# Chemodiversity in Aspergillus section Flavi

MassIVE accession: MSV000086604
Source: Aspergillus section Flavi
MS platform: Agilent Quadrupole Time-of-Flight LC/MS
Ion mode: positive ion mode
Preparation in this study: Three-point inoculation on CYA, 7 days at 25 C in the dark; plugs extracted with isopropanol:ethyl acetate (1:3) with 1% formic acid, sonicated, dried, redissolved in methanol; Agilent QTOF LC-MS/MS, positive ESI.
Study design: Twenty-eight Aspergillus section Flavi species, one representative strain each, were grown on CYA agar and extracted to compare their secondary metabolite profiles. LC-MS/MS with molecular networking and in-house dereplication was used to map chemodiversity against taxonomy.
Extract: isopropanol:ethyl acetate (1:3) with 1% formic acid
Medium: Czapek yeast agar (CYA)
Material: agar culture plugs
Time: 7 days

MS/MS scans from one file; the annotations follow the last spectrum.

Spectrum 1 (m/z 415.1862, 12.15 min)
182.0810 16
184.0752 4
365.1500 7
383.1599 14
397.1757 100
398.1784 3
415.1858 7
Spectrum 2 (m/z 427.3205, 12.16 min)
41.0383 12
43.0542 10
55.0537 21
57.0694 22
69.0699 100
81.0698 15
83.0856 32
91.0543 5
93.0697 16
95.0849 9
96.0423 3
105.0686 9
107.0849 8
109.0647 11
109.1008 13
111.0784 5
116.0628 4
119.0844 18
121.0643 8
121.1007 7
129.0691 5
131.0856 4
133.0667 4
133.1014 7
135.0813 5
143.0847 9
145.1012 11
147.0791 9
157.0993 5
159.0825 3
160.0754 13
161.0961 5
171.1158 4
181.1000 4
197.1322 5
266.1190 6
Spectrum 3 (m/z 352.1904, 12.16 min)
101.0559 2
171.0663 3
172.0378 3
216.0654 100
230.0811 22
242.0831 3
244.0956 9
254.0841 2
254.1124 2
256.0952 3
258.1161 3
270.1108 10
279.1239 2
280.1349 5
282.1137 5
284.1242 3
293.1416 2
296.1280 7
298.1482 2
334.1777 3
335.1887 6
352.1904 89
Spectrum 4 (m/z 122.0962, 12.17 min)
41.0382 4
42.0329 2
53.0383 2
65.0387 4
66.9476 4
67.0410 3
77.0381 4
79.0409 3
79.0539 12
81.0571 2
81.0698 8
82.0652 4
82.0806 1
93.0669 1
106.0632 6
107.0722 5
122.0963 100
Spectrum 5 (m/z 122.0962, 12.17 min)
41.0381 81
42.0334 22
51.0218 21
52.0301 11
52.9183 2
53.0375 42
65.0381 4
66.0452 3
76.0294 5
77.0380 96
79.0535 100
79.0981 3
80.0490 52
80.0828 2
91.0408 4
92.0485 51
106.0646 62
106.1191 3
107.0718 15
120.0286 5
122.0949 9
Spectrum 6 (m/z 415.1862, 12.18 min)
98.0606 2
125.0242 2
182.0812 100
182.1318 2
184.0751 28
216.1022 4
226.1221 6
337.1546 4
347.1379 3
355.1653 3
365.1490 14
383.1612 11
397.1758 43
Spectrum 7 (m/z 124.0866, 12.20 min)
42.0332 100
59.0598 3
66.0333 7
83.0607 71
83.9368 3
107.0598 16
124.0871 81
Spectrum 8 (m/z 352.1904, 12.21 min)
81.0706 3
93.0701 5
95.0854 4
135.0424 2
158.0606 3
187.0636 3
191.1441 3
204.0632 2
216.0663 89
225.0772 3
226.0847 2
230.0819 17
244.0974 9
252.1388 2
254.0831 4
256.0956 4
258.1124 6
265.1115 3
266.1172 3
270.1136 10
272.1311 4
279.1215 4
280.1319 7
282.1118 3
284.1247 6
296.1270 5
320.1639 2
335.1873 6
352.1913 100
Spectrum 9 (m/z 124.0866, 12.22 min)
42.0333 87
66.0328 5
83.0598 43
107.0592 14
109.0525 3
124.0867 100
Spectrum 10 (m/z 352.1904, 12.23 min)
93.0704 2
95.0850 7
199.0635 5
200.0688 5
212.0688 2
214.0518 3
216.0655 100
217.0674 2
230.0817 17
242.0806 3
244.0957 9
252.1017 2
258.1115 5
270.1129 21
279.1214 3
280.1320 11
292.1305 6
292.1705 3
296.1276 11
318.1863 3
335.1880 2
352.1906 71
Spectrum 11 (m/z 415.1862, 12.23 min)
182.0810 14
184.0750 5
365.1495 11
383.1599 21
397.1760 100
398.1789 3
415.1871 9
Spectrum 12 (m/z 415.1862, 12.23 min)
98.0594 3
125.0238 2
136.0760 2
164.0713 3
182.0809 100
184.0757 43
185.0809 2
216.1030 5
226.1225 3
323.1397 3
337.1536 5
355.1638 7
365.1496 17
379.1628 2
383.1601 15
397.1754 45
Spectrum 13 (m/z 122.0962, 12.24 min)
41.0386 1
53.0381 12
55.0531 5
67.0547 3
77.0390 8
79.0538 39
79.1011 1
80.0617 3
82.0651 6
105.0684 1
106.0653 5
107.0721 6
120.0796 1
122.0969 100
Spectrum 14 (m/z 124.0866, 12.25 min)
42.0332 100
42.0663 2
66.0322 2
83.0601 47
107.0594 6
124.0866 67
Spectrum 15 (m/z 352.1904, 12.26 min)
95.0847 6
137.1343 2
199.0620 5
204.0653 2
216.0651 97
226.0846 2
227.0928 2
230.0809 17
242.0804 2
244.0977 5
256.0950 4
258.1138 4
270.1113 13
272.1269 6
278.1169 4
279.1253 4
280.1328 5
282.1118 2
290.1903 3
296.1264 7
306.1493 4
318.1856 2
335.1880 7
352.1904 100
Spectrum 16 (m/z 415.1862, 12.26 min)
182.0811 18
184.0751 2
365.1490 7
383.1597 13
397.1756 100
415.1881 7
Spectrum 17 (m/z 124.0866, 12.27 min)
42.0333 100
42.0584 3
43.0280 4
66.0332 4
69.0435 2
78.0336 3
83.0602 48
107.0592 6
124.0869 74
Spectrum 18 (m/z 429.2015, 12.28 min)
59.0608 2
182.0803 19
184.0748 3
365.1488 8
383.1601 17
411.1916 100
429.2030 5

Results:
1 (415.1862): Likely formula C22H26N2O6 ([M+H]+, ion C22H27N2O6+).
Assigned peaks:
182.0810: C9H12NO3+
184.0752: C12H10NO+
365.1500: C21H21N2O4+ (CH6O2 lost)
383.1599: C21H23N2O5+ (CH4O lost)
397.1757: C22H25N2O5+ (H2O lost)
415.1858: precursor
2 (427.3205): Best ion formula, uncertain: C28H43O3+. Estimated probability 0.80.
Assigned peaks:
41.0383: C3H5+
43.0542: C3H7+
55.0537: C4H7+
57.0694: C4H9+
69.0699: C5H9+
81.0698: C6H9+
83.0856: C6H11+
91.0543: C7H7+
93.0697: C7H9+
95.0849: C7H11+
105.0686: C8H9+
107.0849: C8H11+
109.0647: C7H9O+
109.1008: C8H13+
119.0844: C9H11+
121.0643: C8H9O+
121.1007: C9H13+
129.0691: C10H9+
131.0856: C10H11+
133.1014: C10H13+
143.0847: C11H11+
145.1012: C11H13+
147.0791: C10H11O+
161.0961: C11H13O+
197.1322: C15H17+
3 (352.1904): The ion is C22H26NO3+.
Assigned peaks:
216.0654: C12H10NO3+
230.0811: C13H12NO3+
244.0956: C14H14NO3+
270.1108: C16H16NO3+ (C6H10 lost)
296.1280: C18H18NO3+ (C4H8 lost)
352.1904: precursor
4 (122.0962): The ion is C8H12N+. Likely class: Pyridines and derivatives.
Assigned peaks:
41.0382: C3H5+ (C5H7N lost)
42.0329: C2H4N+ (C6H8 lost)
53.0383: C4H5+ (C4H7N lost)
65.0387: C5H5+ (C3H7N lost)
77.0381: C6H5+ (C2H7N lost)
79.0409: C5H5N+•
79.0539: C6H7+ (C2H5N lost)
81.0698: C6H9+ (C2H3N lost)
82.0652: C5H8N+ (C3H4 lost)
107.0722: C7H9N+•
122.0963: precursor
5 (122.0962): Likely formula C8H11N ([M+H]+, ion C8H12N+). Estimated probability 0.98.
Chance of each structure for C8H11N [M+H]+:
2,4,6-Trimethylpyridine, Cc1cc(C)nc(C)c1 (28%)
2,3,6-trimethylpyridine, Cc1ccc(C)c(C)n1 (6%)
2,3,5-Trimethylpyridine, Cc1cnc(C)c(C)c1 (4%)
none of these (62%)
Assigned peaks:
41.0381: C3H5+ (C5H7N lost)
42.0334: C2H4N+ (C6H8 lost)
51.0218: C4H3+ (C4H9N lost)
53.0375: C4H5+ (C4H7N lost)
77.0380: C6H5+ (C2H7N lost)
79.0535: C6H7+ (C2H5N lost)
80.0490: C5H6N+ (C3H6 lost)
92.0485: C6H6N+ (C2H6 lost)
106.0646: C7H8N+ (CH4 lost)
107.0718: C7H9N+•
122.0949: precursor
6 (415.1862): Likely formula C22H26N2O6 ([M+H]+, ion C22H27N2O6+). Estimated probability 0.99.
Assigned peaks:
182.0812: C9H12NO3+
184.0751: C12H10NO+
216.1022: C13H14NO2+
226.1221: C15H16NO+
365.1490: C21H21N2O4+ (CH6O2 lost)
383.1612: C21H23N2O5+ (CH4O lost)
397.1758: C22H25N2O5+ (H2O lost)
7 (124.0866): The ion is C6H10N3+. Estimated probability 1.00.
Assigned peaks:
42.0332: C2H4N+ (C4H6N2 lost)
66.0333: C4H4N+ (C2H6N2 lost)
83.0607: C4H7N2+ (C2H3N lost)
107.0598: C6H7N2+ (NH3 lost)
124.0871: precursor
8 (352.1904): The ion is C22H26NO3+. Estimated probability 0.99.
Assigned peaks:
93.0701: C7H9+
95.0854: C7H11+
216.0663: C12H10NO3+
230.0819: C13H12NO3+
244.0974: C14H14NO3+
256.0956: C15H14NO3+ (C7H12 lost)
258.1124: C15H16NO3+ (C7H10 lost)
280.1319: C18H18NO2+ (C4H8O lost)
296.1270: C18H18NO3+ (C4H8 lost)
352.1913: precursor
9 (124.0866): The ion is C6H10N3+.
Assigned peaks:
42.0333: C2H4N+ (C4H6N2 lost)
66.0328: C4H4N+ (C2H6N2 lost)
83.0598: C4H7N2+ (C2H3N lost)
107.0592: C6H7N2+ (NH3 lost)
124.0867: precursor
10 (352.1904): The ion is C22H26NO3+.
Assigned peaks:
95.0850: C7H11+
216.0655: C12H10NO3+
230.0817: C13H12NO3+
244.0957: C14H14NO3+
258.1115: C15H16NO3+ (C7H10 lost)
270.1129: C16H16NO3+ (C6H10 lost)
280.1320: C18H18NO2+ (C4H8O lost)
296.1276: C18H18NO3+ (C4H8 lost)
352.1906: precursor
11 (415.1862): Likely formula C22H26N2O6 ([M+H]+, ion C22H27N2O6+). Estimated probability 0.99.
Assigned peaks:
182.0810: C9H12NO3+
184.0750: C12H10NO+
365.1495: C21H21N2O4+ (CH6O2 lost)
383.1599: C21H23N2O5+ (CH4O lost)
397.1760: C22H25N2O5+ (H2O lost)
415.1871: precursor
12 (415.1862): Formula only (level 4): C22H26N2O6, [M+H]+.
Assigned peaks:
182.0809: C9H12NO3+
184.0757: C12H10NO+
337.1536: C20H21N2O3+ (C2H6O3 lost)
355.1638: C20H23N2O4+ (C2H4O2 lost)
365.1496: C21H21N2O4+ (CH6O2 lost)
383.1601: C21H23N2O5+ (CH4O lost)
397.1754: C22H25N2O5+ (H2O lost)
13 (122.0962): Likely formula C8H11N ([M+H]+, ion C8H12N+).
Chance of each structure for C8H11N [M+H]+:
2,4,6-Trimethylpyridine, Cc1cc(C)nc(C)c1 (12%)
2,3,6-trimethylpyridine, Cc1ccc(C)c(C)n1 (3%)
none of these (85%)
Assigned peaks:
53.0381: C4H5+ (C4H7N lost)
55.0531: C4H7+ (C4H5N lost)
67.0547: C5H7+ (C3H5N lost)
77.0390: C6H5+ (C2H7N lost)
79.0538: C6H7+ (C2H5N lost)
82.0651: C5H8N+ (C3H4 lost)
106.0653: C7H8N+ (CH4 lost)
107.0721: C7H9N+•
122.0969: precursor
14 (124.0866): The ion is C6H10N3+.
Assigned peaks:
42.0332: C2H4N+ (C4H6N2 lost)
83.0601: C4H7N2+ (C2H3N lost)
107.0594: C6H7N2+ (NH3 lost)
124.0866: precursor
15 (352.1904): The ion is C22H26NO3+. Estimated probability 0.99.
Assigned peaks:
95.0847: C7H11+
216.0651: C12H10NO3+
230.0809: C13H12NO3+
244.0977: C14H14NO3+
270.1113: C16H16NO3+ (C6H10 lost)
272.1269: C16H18NO3+ (C6H8 lost)
278.1169: C18H16NO2+ (C4H10O lost)
280.1328: C18H18NO2+ (C4H8O lost)
296.1264: C18H18NO3+ (C4H8 lost)
352.1904: precursor
16 (415.1862): Likely formula C22H26N2O6 ([M+H]+, ion C22H27N2O6+). Estimated probability 0.99.
Assigned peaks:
182.0811: C9H12NO3+
365.1490: C21H21N2O4+ (CH6O2 lost)
383.1597: C21H23N2O5+ (CH4O lost)
397.1756: C22H25N2O5+ (H2O lost)
415.1881: precursor
17 (124.0866): The ion is C6H10N3+.
Assigned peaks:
42.0333: C2H4N+ (C4H6N2 lost)
83.0602: C4H7N2+ (C2H3N lost)
107.0592: C6H7N2+ (NH3 lost)
124.0869: precursor
18 (429.2015): Likely formula C23H28N2O6 ([M+H]+, ion C23H29N2O6+). Estimated probability 0.95.
Chance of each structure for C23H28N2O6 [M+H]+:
CCOCCN1C(=O)COCC1C(O)c1ccc(NC(=O)COc2ccccc2)cc1 (30%)
CCOCCN1C(=O)COCC1C(O)c1ccc(NC(=O)c2ccc(OC)cc2)cc1 (6%)
CCOCCN1C(=O)COCC1C(O)c1ccc(NC(=O)c2ccccc2OC)cc1 (3%)
none of these (61%)
Assigned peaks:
182.0803: C9H12NO3+
365.1488: C21H21N2O4+ (C2H8O2 lost)
383.1601: C21H23N2O5+ (C2H6O lost)
411.1916: C23H27N2O5+ (H2O lost)
429.2030: precursor
